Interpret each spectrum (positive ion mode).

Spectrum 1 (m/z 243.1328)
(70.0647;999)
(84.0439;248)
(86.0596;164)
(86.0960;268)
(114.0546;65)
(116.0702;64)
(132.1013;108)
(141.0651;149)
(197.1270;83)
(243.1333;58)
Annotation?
C11H19N2O4+; most likely C11H18N2O4 as [M+H]+. No structure assigned. Class: Carboxylic acids and derivatives. (p = 0.97). It comes off at 184 s. CE 35.
Assigned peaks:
  70.0647: C4H8N+ loss of C7H11NO4
  84.0439: C4H6NO+ loss of C7H13NO3
  86.0596: C4H8NO+ loss of C7H11NO3
  86.0960: C5H12N+ loss of C6H7NO4
  114.0546: C5H8NO2+ loss of C6H11NO2
  116.0702: C5H10NO2+ loss of C6H9NO2
  132.1013: C6H14NO2+ loss of C5H5NO2
  141.0651: C6H9N2O2+ loss of C5H10O2
  197.1270: C10H17N2O2+ loss of CH2O2
  243.1333: C11H19N2O4+ precursor

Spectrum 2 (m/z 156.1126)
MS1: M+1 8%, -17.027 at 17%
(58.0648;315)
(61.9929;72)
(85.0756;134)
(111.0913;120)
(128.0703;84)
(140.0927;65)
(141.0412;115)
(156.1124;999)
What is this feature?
Ion formula C7H14N3O+; adduct and structure open. (p = 0.97). It comes off at 184 s. CE 35.
Assigned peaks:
  58.0648: C3H8N+ loss of C4H6N2O
  85.0756: C4H9N2+ loss of C3H5NO
  111.0913: C6H11N2+ loss of CH3NO
  156.1124: C7H14N3O+ precursor

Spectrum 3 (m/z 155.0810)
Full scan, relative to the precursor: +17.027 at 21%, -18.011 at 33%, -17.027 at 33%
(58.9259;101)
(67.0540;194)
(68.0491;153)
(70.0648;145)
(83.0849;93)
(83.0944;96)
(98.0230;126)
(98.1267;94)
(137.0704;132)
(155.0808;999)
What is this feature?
Ion formula C7H11N2O2+; adduct and structure open. (p = 1.00). It comes off at 185 s. CE 35.
Assigned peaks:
  67.0540: C5H7+ loss of C2H4N2O2
  68.0491: C4H6N+ loss of C3H5NO2
  70.0648: C4H8N+ loss of C3H3NO2
  83.0849: C6H11+ loss of CN2O2
  98.0230: C4H4NO2+ loss of C3H7N
  137.0704: C7H9N2O+ loss of H2O
  155.0808: C7H11N2O2+ precursor

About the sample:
Organism: Homo sapiens
Instrument: Obitrap ID-X Tribrid
Clinical group: deceased body donor
Material: tibial bone
Time: 834 days post-mortem
Decomposition stage: Skeletonised
Method: HILIC, positive ESI, metabolomics
Title: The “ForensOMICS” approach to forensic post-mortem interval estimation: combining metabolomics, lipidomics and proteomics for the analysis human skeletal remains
